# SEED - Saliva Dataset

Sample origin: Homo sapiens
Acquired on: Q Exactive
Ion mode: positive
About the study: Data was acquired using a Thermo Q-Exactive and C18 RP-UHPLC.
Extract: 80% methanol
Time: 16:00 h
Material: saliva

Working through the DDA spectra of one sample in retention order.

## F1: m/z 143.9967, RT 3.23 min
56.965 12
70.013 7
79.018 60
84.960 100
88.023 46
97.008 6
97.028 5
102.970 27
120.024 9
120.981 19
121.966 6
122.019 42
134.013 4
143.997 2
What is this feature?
Unknown.

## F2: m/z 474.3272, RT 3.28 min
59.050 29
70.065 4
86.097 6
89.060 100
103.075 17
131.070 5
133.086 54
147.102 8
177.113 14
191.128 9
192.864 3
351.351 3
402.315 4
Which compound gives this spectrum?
Ion C21H48NO10+, likely [M+NH4]+ of C21H44O10; structure open. Likely class: Organooxygen compounds.
Possible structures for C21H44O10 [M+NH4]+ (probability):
  CCOCCOCCOCCOCCOCCOCCOCCOCCOCCOC 0.12
  not listed 0.88
Assigned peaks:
  m/z 59.050 C3H7O+
  m/z 89.060 C4H9O2+
  m/z 103.075 C5H11O2+
  m/z 131.070 C6H11O3+
  m/z 133.086 C6H13O3+
  m/z 147.102 C7H15O3+
  m/z 177.113 C8H17O4+
  m/z 191.128 C9H19O4+

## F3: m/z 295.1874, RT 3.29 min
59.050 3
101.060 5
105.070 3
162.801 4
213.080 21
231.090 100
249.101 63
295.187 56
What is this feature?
Not annotated.

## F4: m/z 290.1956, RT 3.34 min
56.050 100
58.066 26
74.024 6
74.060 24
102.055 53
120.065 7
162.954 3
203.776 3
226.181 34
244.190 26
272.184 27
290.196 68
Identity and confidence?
Ion C14H28NO5+, likely [M+H]+ of C14H27NO5; structure open. Likely class: Carboxylic acids and derivatives.
Possible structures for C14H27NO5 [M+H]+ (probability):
  NC(CCOCCCCCCCCCC(=O)O)C(=O)O (in silico) 0.16
  CC(O)C(NC(=O)CCCCCCCCCO)C(=O)O (in silico) 0.04
  not listed 0.80
Assigned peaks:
  m/z 56.050 C3H6N+
  m/z 58.066 C3H8N+
  m/z 74.024 C2H4NO2+
  m/z 74.060 C3H8NO+
  m/z 102.055 C4H8NO2+
  m/z 120.065 C4H10NO3+
  m/z 226.181 C13H24NO2+ (CH2O2 + H2O lost)
  m/z 244.190 C13H26NO3+ (CH2O2 lost)
  m/z 290.196 C14H28NO5+ precursor

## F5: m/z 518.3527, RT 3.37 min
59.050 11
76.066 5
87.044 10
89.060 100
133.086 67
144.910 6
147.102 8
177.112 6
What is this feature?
Ion C23H52NO11+, likely [M+NH4]+ of C23H48O11; structure open. Likely class: Organooxygen compounds.
Assigned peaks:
  m/z 59.050 C3H7O+
  m/z 87.044 C4H7O2+
  m/z 89.060 C4H9O2+
  m/z 133.086 C6H13O3+
  m/z 147.102 C7H15O3+
  m/z 177.112 C8H17O4+

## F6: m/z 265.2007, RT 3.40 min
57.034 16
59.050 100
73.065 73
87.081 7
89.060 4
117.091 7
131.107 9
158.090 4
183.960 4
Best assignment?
Ion C13H29O5+, likely [M+H]+ of C13H28O5; structure open. Likely class: Organooxygen compounds.
Possible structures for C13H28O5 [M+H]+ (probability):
  3-[3-[3-(3-methoxypropoxy)propoxy]propoxy]propan-1-ol, COCCCOCCCOCCCOCCCO 0.14
  CCOCCOCCCOCCCOCCCO (in silico) 0.05
  not listed 0.81
Assigned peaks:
  m/z 57.034 C3H5O+
  m/z 59.050 C3H7O+
  m/z 73.065 C4H9O+
  m/z 87.081 C5H11O+
  m/z 117.091 C6H13O2+
  m/z 131.107 C7H15O2+

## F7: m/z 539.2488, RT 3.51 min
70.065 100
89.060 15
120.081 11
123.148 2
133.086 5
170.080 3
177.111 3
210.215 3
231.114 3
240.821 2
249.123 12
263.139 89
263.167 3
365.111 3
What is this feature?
Ion formula C28H35N4O7+; adduct and structure open. Likely class: Polypeptides.
Assigned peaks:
  m/z 70.065 C4H8N+
  m/z 120.081 C8H10N+
  m/z 249.123 C13H17N2O3+
  m/z 263.139 C14H19N2O3+

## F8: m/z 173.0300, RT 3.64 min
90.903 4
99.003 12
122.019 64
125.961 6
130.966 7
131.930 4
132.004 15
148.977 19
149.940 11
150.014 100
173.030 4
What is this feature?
Unassigned.

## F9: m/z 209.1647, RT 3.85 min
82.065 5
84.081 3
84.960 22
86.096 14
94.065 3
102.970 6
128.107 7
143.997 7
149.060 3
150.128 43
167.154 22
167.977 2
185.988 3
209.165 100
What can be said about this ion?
Ion C12H21N2O+, likely [M+H]+ of C12H20N2O; structure open.
Assigned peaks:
  m/z 82.065 C5H8N+
  m/z 84.081 C5H10N+
  m/z 86.096 C5H12N+
  m/z 94.065 C6H8N+
  m/z 128.107 C7H14NO+ (C5H7N lost)
  m/z 150.128 C10H16N+ (C2H5NO lost)
  m/z 167.154 C10H19N2+ (C2H2O lost)
  m/z 209.165 C12H21N2O+ precursor

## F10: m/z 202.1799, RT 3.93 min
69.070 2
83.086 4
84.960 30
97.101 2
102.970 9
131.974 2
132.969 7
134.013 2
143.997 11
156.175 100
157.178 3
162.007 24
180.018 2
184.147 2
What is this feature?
Ion C11H24NO2+, likely [M+H]+ of C11H23NO2; structure open. Likely class: Carboxylic acids and derivatives.
Possible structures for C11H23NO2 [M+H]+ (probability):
  2-aminoundecanoic acid, CCCCCCCCCC(N)C(=O)O 0.45
  CC(C)CCCCCCC(N)C(=O)O (in silico) 0.07
  not listed 0.48
Assigned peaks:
  m/z 83.086 C6H11+
  m/z 156.175 C10H22N+ (CH2O2 lost)

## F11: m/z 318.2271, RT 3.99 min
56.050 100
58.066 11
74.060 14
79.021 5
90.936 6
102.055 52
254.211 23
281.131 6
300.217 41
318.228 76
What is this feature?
Ion C16H32NO5+, likely [M+H]+ of C16H31NO5; structure open. Likely class: Carboxylic acids and derivatives.
Assigned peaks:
  m/z 56.050 C3H6N+
  m/z 58.066 C3H8N+
  m/z 74.060 C3H8NO+
  m/z 102.055 C4H8NO2+
  m/z 254.211 C15H28NO2+ (CH2O2 + H2O lost)
  m/z 300.217 C16H30NO4+ (H2O lost)
  m/z 318.228 C16H32NO5+ precursor

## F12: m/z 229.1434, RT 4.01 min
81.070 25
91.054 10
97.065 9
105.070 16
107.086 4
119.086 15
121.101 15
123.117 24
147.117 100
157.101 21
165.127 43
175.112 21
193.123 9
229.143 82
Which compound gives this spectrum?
C12H20O4, [M+H]+: FA 12:2;O2 or an isomer (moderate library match). Class: fatty acid.
Assigned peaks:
  m/z 81.070 C6H9+
  m/z 91.054 C7H7+
  m/z 97.065 C6H9O+
  m/z 105.070 C8H9+
  m/z 107.086 C8H11+
  m/z 119.086 C9H11+
  m/z 121.101 C9H13+
  m/z 123.117 C9H15+
  m/z 147.117 C11H15+ (CH6O4 lost)
  m/z 157.101 C12H13+ (H8O4 lost)
  m/z 165.127 C11H17O+ (CH2O2 + H2O lost)
  m/z 175.112 C12H15O+ (3 H2O lost)
  m/z 193.123 C12H17O2+ (2 H2O lost)
  m/z 229.143 C12H21O4+ precursor
